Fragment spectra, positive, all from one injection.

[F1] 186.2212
ions = {41.0387: 18.1, 45.0336: 1.0, 57.0693: (35.5, "C4H9+ (piece *CCCC)"), 72.0798: (3.1, "C4H10N+"), 74.0958: (23.0, "C4H12N+"), 83.0848: 1.9, 128.1417: 1.4, 130.1582: (39.3, "C8H20N+ (piece *N(CCCC)CCCC)"), 138.9190: 0.8, 186.2202: (100.0, "precursor")}
ID: [M+H]+, C12H27N, CCCCN(CCCC)CCCC, Tributylamine [level 2]. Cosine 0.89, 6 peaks.

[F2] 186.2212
ions = {41.0386: 15.1, 57.0692: (32.8, "C4H9+ (piece *CCCC)"), 74.0962: (25.6, "C4H12N+"), 86.0973: 1.5, 128.1428: (10.0, "C8H18N+ (piece *N(CCCC)CCCC)"), 130.1581: (46.0, "C8H20N+ (piece *N(CCCC)CCCC)"), 131.0583: 1.9, 186.2201: (100.0, "precursor")}
ID: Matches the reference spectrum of Tributylamine. Formula C12H27N, ion [M+H]+, structure CCCCN(CCCC)CCCC. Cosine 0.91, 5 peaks.

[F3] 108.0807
ions = {41.0387: (13.3, "C3H5+ loss of C4H5N"), 42.0343: (4.6, "C2H4N+ loss of C5H6"), 64.9973: 0.5, 65.0386: (9.2, "C5H5+ loss of C2H5N"), 66.0327: 5.0, 67.0547: (26.5, "C5H7+ loss of C2H3N"), 79.0541: (4.0, "C6H7+ loss of CH3N"), 80.0502: 11.8, 81.0570: 7.5, 92.0485: (17.2, "C6H6N+ loss of CH4"), 93.0567: (9.6, "C6H7N+•"), 108.0811: (100.0, "precursor")}
ID: Neutral formula C7H9N ([M+H]+); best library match 2,6-Dimethylpyridine, SMILES Cc1cccc(C)n1. Class: Pyridines and derivatives. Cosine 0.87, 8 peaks.

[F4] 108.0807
ions = {41.0386: (11.9, "C3H5+ loss of C4H5N"), 42.0332: (2.3, "C2H4N+ loss of C5H6"), 65.0384: (6.7, "C5H5+ loss of C2H5N"), 67.0544: (15.5, "C5H7+ loss of C2H3N"), 79.0540: (2.8, "C6H7+ loss of CH3N"), 79.9390: 0.5, 80.0486: (5.8, "C5H6N+ loss of C2H4"), 81.0561: 2.1, 81.0685: 2.2, 92.0503: 6.3, 93.0583: 5.5, 108.0806: (100.0, "precursor")}
ID: Putatively 2,6-Dimethylpyridine (C7H9N, [M+H]+): Cc1cccc(C)n1. Class: Pyridines and derivatives. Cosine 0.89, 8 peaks.

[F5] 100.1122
ions = {41.0387: (10.2, "C3H5+ loss of C3H9N"), 44.0494: (100.0, "C2H6N+ loss of C4H8"), 46.0274: 2.4, 55.0540: (22.6, "C4H7+ loss of C2H7N"), 58.0294: 46.9, 69.0330: 14.1, 70.0664: 5.2, 71.9293: 10.9, 72.0806: (67.1, "C4H10N+ loss of C2H4"), 72.9366: 5.0, 82.0633: 2.2, 83.0859: (4.5, "C6H11+ loss of NH3"), 98.0598: 2.4, 100.1107: (31.3, "precursor")}
ID: C6H14N+; most likely C6H13N as [M+H]+. No structure assigned.
Structure candidates for C6H13N [M+H]+, most likely first: CC1CCCCN1 13% | Cyclohexylamine, NC1CCCCC1 6% | 2,5-dimethylpyrrolidine, CC1CCC(C)N1 3% | other 78%

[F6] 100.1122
ions = {41.0378: (6.7, "C3H5+ loss of C3H9N"), 44.0496: (100.0, "C2H6N+ loss of C4H8"), 54.0339: 5.1, 55.0541: (49.3, "C4H7+ loss of C2H7N"), 55.9333: 6.3, 56.0491: (5.8, "C3H6N+ loss of C3H8"), 58.0289: 54.2, 69.0332: 7.1, 70.0663: 7.3, 71.9285: 13.6, 71.9494: 4.0, 72.0804: (34.3, "C4H10N+ loss of C2H4"), 72.9372: 7.6, 100.1116: (29.8, "precursor")}
ID: C6H14N+; most likely C6H13N as [M+H]+. No structure assigned.
Structure candidates for C6H13N [M+H]+, most likely first: CC1CCCCN1 13% | Cyclohexylamine, NC1CCCCC1 6% | 2,5-dimethylpyrrolidine, CC1CCC(C)N1 3% | other 78%

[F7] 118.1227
ions = {42.0340: 3.5, 44.0496: (100.0, "C2H6N+ loss of C4H10O"), 45.0334: (45.8, "C2H5O+ loss of C4H11N"), 46.0649: (6.6, "C2H8N+ loss of C4H8O"), 58.0647: (19.2, "C3H8N+ loss of C3H8O"), 59.0727: 12.2, 67.9344: 3.5, 70.0637: 2.4, 72.0805: (79.7, "C4H10N+ loss of C2H6O"), 74.0962: (34.0, "C4H12N+ loss of C2H4O"), 100.1115: (51.8, "C6H14N+ loss of H2O"), 118.1214: (25.0, "precursor")}
ID: N,N-Diethylethanolamine, C6H15NO, [M+H]+, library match (level 2). SMILES CCN(CC)CCO. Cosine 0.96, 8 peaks.

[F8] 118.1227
ions = {42.0341: 2.2, 44.0498: (100.0, "C2H6N+ loss of C4H10O"), 45.0339: (46.9, "C2H5O+ loss of C4H11N"), 46.0655: (15.9, "C2H8N+ loss of C4H8O"), 58.0661: 15.7, 59.0731: 15.3, 70.0647: (3.5, "C4H8N+ loss of C2H8O"), 72.0811: (71.6, "C4H10N+ loss of C2H6O"), 72.9372: 2.0, 74.0969: (27.7, "C4H12N+ loss of C2H4O"), 76.9326: 2.0, 100.1122: (63.3, "C6H14N+ loss of H2O"), 118.1224: (26.3, "precursor")}
ID: [M+H]+, C6H15NO, CCN(CC)CCO, N,N-Diethylethanolamine [level 2]. Belongs to Organonitrogen compounds. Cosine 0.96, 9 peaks.

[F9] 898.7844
ions = {95.0837: 11.8, 261.2231: 16.3, 337.2653: 9.3, 599.4463: 8.2, 599.5022: (87.2, "C39H67O4+"), 600.4962: (13.4, "C38H66NO4+"), 600.8575: 9.8, 601.4440: (6.0, "C37H61O6+"), 601.5179: (100.0, "C39H69O4+"), 602.5192: 30.8, 603.5303: (10.3, "C39H71O4+"), 843.8610: 7.5, 881.7585: (44.0, "C57H101O6+ loss of NH3"), 898.7766: (99.1, "precursor")}
ID: triacylglycerol; TG 54:5; C57H100O6; [M+NH4]+.

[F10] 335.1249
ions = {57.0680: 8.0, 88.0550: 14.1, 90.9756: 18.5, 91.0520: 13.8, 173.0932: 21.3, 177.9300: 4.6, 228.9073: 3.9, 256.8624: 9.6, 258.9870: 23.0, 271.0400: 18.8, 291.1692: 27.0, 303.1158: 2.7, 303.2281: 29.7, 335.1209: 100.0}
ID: Unassigned.

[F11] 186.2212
ions = {41.0387: 24.5, 55.0532: 1.6, 57.0699: (50.6, "C4H9+ (piece *CCCC)"), 72.0810: (1.5, "C4H10N+"), 74.0963: (24.8, "C4H12N+"), 128.1402: 2.2, 130.1580: (74.9, "C8H20N+ (piece *N(CCCC)CCCC)"), 186.2200: (100.0, "precursor")}
ID: Putatively Tributylamine (C12H27N, [M+H]+): CCCCN(CCCC)CCCC. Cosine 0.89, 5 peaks.

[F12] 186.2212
ions = {41.0384: (12.6, "C3H5+"), 57.0696: (43.1, "C4H9+"), 74.0957: (17.8, "C4H12N+"), 86.0944: 1.7, 109.9604: 2.1, 128.1411: 5.8, 130.1579: (53.5, "C8H20N+ loss of C4H8"), 186.2209: (100.0, "precursor")}
ID: Ion formula C12H28N+; adduct and structure open. Likely class: Organonitrogen compounds.

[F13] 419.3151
ions = {43.0557: 17.8, 57.0703: (62.5, "C4H9+"), 71.0851: (100.0, "C5H11+"), 85.1011: (47.2, "C6H13+"), 108.0418: 2.9, 149.0233: (59.9, "C8H5O3+"), 150.0255: 12.9, 179.1411: 2.9, 182.0616: 3.0, 238.0819: 7.6, 310.8226: 4.4, 311.8266: 5.8, 313.8071: 3.7, 386.8828: 7.8}
ID: Level 2: Bis(3,5,5-trimethylhexyl) phthalate | C26H42O4 | [M+H]+ | C(C)(C)(C)CC(C)CCOC(=O)c1ccccc1C(=O)OCCC(C)CC(C)(C)C Regioisomers cannot be ruled out by MS2. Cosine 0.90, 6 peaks.

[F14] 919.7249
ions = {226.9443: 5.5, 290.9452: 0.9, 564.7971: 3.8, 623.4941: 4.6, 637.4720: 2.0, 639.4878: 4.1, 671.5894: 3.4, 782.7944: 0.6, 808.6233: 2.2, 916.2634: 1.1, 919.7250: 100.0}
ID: Not annotated.

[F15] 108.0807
ions = {41.0391: (10.9, "C3H5+ loss of C4H5N"), 63.0007: 1.7, 65.0384: (26.0, "C5H5+ loss of C2H5N"), 65.0757: 0.6, 67.0550: (23.2, "C5H7+ loss of C2H3N"), 78.0326: 2.1, 79.0528: 3.9, 80.0510: 8.7, 81.0535: 2.6, 92.0496: (12.6, "C6H6N+ loss of CH4"), 93.0576: (5.5, "C6H7N+•"), 106.0646: 5.7, 108.0802: (100.0, "precursor")}
ID: Level 2: 2,6-Dimethylpyridine | C7H9N | [M+H]+ | Cc1cccc(C)n1. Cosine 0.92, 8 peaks.

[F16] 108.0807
ions = {41.0380: (7.8, "C3H5+ loss of C4H5N"), 42.0343: (4.1, "C2H4N+ loss of C5H6"), 53.0371: 0.9, 65.0390: (7.9, "C5H5+ loss of C2H5N"), 67.0549: (23.0, "C5H7+ loss of C2H3N"), 79.0543: (1.2, "C6H7+ loss of CH3N"), 80.0496: (5.7, "C5H6N+ loss of C2H4"), 81.0584: 2.8, 90.0348: 0.7, 92.0491: (10.3, "C6H6N+ loss of CH4"), 93.0583: 1.6, 108.0805: (100.0, "precursor")}
ID: Level 2: 2,6-Dimethylpyridine | C7H9N | [M+H]+ | Cc1cccc(C)n1. Belongs to Organoheterocyclic compounds / Pyridines and derivatives. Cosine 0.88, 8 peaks.

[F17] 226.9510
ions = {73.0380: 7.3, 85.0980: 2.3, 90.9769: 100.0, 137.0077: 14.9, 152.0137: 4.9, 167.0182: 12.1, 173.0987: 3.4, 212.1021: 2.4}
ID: Unknown.

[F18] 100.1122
ions = {41.0391: (11.9, "C3H5+ loss of C3H9N"), 43.0540: (13.4, "C3H7+ loss of C3H7N"), 44.0494: (100.0, "C2H6N+ loss of C4H8"), 55.0539: (50.5, "C4H7+ loss of C2H7N"), 56.0488: (5.4, "C3H6N+ loss of C3H8"), 58.0287: 25.8, 69.0322: 5.2, 71.0710: 2.4, 71.9279: 6.1, 72.0803: (33.9, "C4H10N+ loss of C2H4"), 72.9363: 5.2, 82.0652: 5.0, 83.0860: (6.5, "C6H11+ loss of NH3"), 100.1109: (14.0, "precursor")}
ID: Ion formula C6H14N+; adduct and structure open.

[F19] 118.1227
ions = {44.0499: (100.0, "C2H6N+ loss of C4H10O"), 45.0335: (44.1, "C2H5O+ loss of C4H11N"), 46.0646: (7.0, "C2H8N+ loss of C4H8O"), 58.0651: (15.0, "C3H8N+ loss of C3H8O"), 59.0727: 8.7, 70.0657: (2.9, "C4H8N+ loss of C2H8O"), 72.0806: (72.0, "C4H10N+ loss of C2H6O"), 74.0961: (30.9, "C4H12N+ loss of C2H4O"), 100.1113: (69.6, "C6H14N+ loss of H2O"), 118.1221: (31.1, "precursor")}
ID: [M+H]+, C6H15NO, CCN(CC)CCO, N,N-Diethylethanolamine [level 2]. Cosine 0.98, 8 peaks.

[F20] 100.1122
ions = {41.0388: (19.3, "C3H5+ loss of C3H9N"), 42.0330: (5.1, "C2H4N+ loss of C4H10"), 43.0548: 2.6, 44.0133: 9.2, 44.0494: (100.0, "C2H6N+ loss of C4H8"), 55.0544: (29.5, "C4H7+ loss of C2H7N"), 58.0287: 65.6, 69.0335: 14.1, 70.0647: (13.1, "C4H8N+ loss of C2H6"), 71.9286: 18.6, 72.0804: (28.1, "C4H10N+ loss of C2H4"), 83.0855: 3.7, 98.0589: 9.5, 100.1110: (24.2, "precursor")}
ID: C6H14N+; most likely C6H13N as [M+H]+. No structure assigned.
Structure candidates for C6H13N [M+H]+, most likely first: CC1CCCCN1 13% | Cyclohexylamine, NC1CCCCC1 6% | 2,5-dimethylpyrrolidine, CC1CCC(C)N1 3% | other 78%

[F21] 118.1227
ions = {42.0332: 2.2, 44.0496: (100.0, "C2H6N+ loss of C4H10O"), 45.0336: (44.2, "C2H5O+ loss of C4H11N"), 46.0652: (16.3, "C2H8N+ loss of C4H8O"), 58.0654: (23.2, "C3H8N+ loss of C3H8O"), 59.0729: 11.9, 70.0644: (4.2, "C4H8N+ loss of C2H8O"), 72.0806: (94.3, "C4H10N+ loss of C2H6O"), 74.0964: (37.1, "C4H12N+ loss of C2H4O"), 88.0748: 2.6, 90.0899: 3.4, 100.1113: (46.0, "C6H14N+ loss of H2O"), 118.1222: (30.4, "precursor")}
ID: Neutral formula C6H15NO ([M+H]+); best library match N,N-Diethylethanolamine, SMILES N(CC)(CC)CCO. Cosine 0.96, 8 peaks.

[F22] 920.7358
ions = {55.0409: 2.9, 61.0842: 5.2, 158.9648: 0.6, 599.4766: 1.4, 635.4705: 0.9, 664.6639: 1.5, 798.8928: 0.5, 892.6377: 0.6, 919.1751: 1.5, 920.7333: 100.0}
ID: Unknown.

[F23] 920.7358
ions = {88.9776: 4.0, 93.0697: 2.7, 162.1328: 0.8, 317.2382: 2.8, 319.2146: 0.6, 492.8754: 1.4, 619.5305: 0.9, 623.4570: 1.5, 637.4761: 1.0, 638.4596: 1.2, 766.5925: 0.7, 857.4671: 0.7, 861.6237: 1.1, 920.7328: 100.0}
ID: Unassigned.

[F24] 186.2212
ions = {41.0387: (10.9, "C3H5+"), 57.0697: (25.8, "C4H9+"), 72.0781: 1.5, 72.9366: 1.1, 74.0963: (24.0, "C4H12N+"), 81.0690: 1.9, 86.0959: 1.0, 94.9565: 1.6, 128.1405: 4.6, 130.1583: (42.4, "C8H20N+ loss of C4H8"), 186.2200: (100.0, "precursor")}
ID: Ion formula C12H28N+; adduct and structure open. Likely class: Organonitrogen compounds.

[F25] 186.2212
ions = {41.0385: 10.4, 57.0698: (31.6, "C4H9+ (piece *CCCC)"), 74.0962: (24.5, "C4H12N+"), 81.0691: 2.1, 81.9511: 2.0, 98.9614: 1.0, 128.1427: (4.0, "C8H18N+ (piece *N(CCCC)CCCC)"), 130.1577: (45.7, "C8H20N+ (piece *N(CCCC)CCCC)"), 186.2199: (100.0, "precursor")}
ID: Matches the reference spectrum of Tributylamine. Formula C12H27N, ion [M+H]+, structure CCCCN(CCCC)CCCC. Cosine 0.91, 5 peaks.

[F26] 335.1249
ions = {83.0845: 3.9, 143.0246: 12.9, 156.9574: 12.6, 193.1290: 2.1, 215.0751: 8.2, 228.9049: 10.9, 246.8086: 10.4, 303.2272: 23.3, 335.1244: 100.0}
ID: Unassigned.

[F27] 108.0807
ions = {41.0379: (10.7, "C3H5+ loss of C4H5N"), 42.0339: (1.4, "C2H4N+ loss of C5H6"), 53.0367: 2.2, 65.0385: (18.2, "C5H5+ loss of C2H5N"), 65.0621: 0.7, 67.0541: (16.9, "C5H7+ loss of C2H3N"), 77.0379: 2.3, 79.0535: (1.9, "C6H7+ loss of CH3N"), 80.0495: (2.6, "C5H6N+ loss of C2H4"), 81.0555: 3.5, 81.0688: 2.9, 92.0478: 7.2, 93.0564: (5.8, "C6H7N+•"), 108.0800: (100.0, "precursor")}
ID: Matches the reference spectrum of 2,6-Dimethylpyridine. Formula C7H9N, ion [M+H]+, structure Cc1cccc(C)n1. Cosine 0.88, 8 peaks.

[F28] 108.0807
ions = {41.0387: (12.2, "C3H5+ loss of C4H5N"), 53.0385: 2.5, 65.0393: (18.3, "C5H5+ loss of C2H5N"), 66.0464: 0.6, 67.0541: (27.8, "C5H7+ loss of C2H3N"), 67.0834: 1.1, 80.0510: 6.0, 81.0696: 1.2, 82.0520: 3.0, 91.0533: 2.9, 92.0499: (10.7, "C6H6N+ loss of CH4"), 93.0561: (5.9, "C6H7N+•"), 106.0668: 2.0, 108.0808: (100.0, "precursor")}
ID: 2,6-Dimethylpyridine, C7H9N, [M+H]+, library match (level 2). SMILES c1cc(C)nc(C)c1. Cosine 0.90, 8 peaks.

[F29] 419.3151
ions = {43.0542: (33.1, "C3H7+"), 57.0703: (58.0, "C4H9+"), 64.9764: 12.7, 71.0853: (100.0, "C5H11+"), 74.0962: 10.4, 85.1013: (47.9, "C6H13+"), 149.0226: (38.1, "C8H5O3+"), 155.9592: 7.6, 237.0787: 4.5, 238.0826: 8.9, 267.0038: 4.2, 355.0486: 10.4, 356.8030: 5.9, 386.9620: 3.6}
ID: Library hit: Bis(3,5,5-trimethylhexyl) phthalate; C26H42O4; [M+H]+; CC(CCOC(=O)c1ccccc1C(=O)OCCC(C)CC(C)(C)C)CC(C)(C)C. No standard was run, so an isomer is possible. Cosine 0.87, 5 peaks.

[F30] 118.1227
ions = {44.0496: (100.0, "C2H6N+ loss of C4H10O"), 45.0336: (33.9, "C2H5O+ loss of C4H11N"), 46.0650: (13.1, "C2H8N+ loss of C4H8O"), 58.0653: (6.3, "C3H8N+ loss of C3H8O"), 59.0723: 6.2, 70.0650: (3.0, "C4H8N+ loss of C2H8O"), 72.0805: (61.3, "C4H10N+ loss of C2H6O"), 74.0963: (22.5, "C4H12N+ loss of C2H4O"), 100.1111: (45.0, "C6H14N+ loss of H2O"), 118.1219: (22.5, "precursor")}
ID: Neutral formula C6H15NO ([M+H]+); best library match N,N-Diethylethanolamine, SMILES CCN(CC)CCO. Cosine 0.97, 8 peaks.

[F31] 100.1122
ions = {41.0372: 2.7, 43.0531: 3.4, 44.0497: (100.0, "C2H6N+ loss of C4H8"), 45.0335: 2.8, 55.0540: (27.2, "C4H7+ loss of C2H7N"), 58.0287: 25.1, 69.0329: 7.0, 71.9292: 3.1, 72.0807: (32.3, "C4H10N+ loss of C2H4"), 72.9372: 12.7, 83.0844: 2.9, 98.0605: 3.7, 100.1108: (30.5, "precursor")}
ID: C6H14N+; most likely C6H13N as [M+H]+. No structure assigned.
Structure candidates for C6H13N [M+H]+, most likely first: CC1CCCCN1 13% | Cyclohexylamine, NC1CCCCC1 6% | 2,5-dimethylpyrrolidine, CC1CCC(C)N1 3% | other 78%

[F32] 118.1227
ions = {44.0497: (100.0, "C2H6N+ loss of C4H10O"), 45.0336: (42.4, "C2H5O+ loss of C4H11N"), 46.0644: (5.9, "C2H8N+ loss of C4H8O"), 58.0648: (19.1, "C3H8N+ loss of C3H8O"), 59.0732: 6.6, 72.0807: (84.4, "C4H10N+ loss of C2H6O"), 74.0962: (30.2, "C4H12N+ loss of C2H4O"), 100.1119: (51.0, "C6H14N+ loss of H2O"), 118.1222: (25.1, "precursor")}
ID: C6H15NO, seen as [M+H]+. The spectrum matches N,N-Diethylethanolamine, C(O)CN(CC)CC (MSI level 2). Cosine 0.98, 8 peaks.

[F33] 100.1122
ions = {42.0340: (8.4, "C2H4N+ loss of C4H10"), 44.0498: (100.0, "C2H6N+ loss of C4H8"), 55.0539: (11.9, "C4H7+ loss of C2H7N"), 57.0552: 3.2, 58.0287: 56.1, 67.0416: 2.9, 69.0336: 11.1, 70.0659: 3.2, 71.9284: 5.3, 72.0803: (37.5, "C4H10N+ loss of C2H4"), 72.9365: 6.6, 73.0089: 3.1, 98.0587: 5.5, 100.1116: (22.1, "precursor")}
ID: C6H14N+; most likely C6H13N as [M+H]+. No structure assigned.
Structure candidates for C6H13N [M+H]+, most likely first: CC1CCCCN1 13% | Cyclohexylamine, NC1CCCCC1 6% | 2,5-dimethylpyrrolidine, CC1CCC(C)N1 3% | other 78%

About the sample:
Organism or sample type: Homo sapiens
MS platform: 6545 Q-TOF LC/MS
Study: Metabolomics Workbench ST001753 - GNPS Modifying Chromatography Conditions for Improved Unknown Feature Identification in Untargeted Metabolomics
Keywords: GNPS
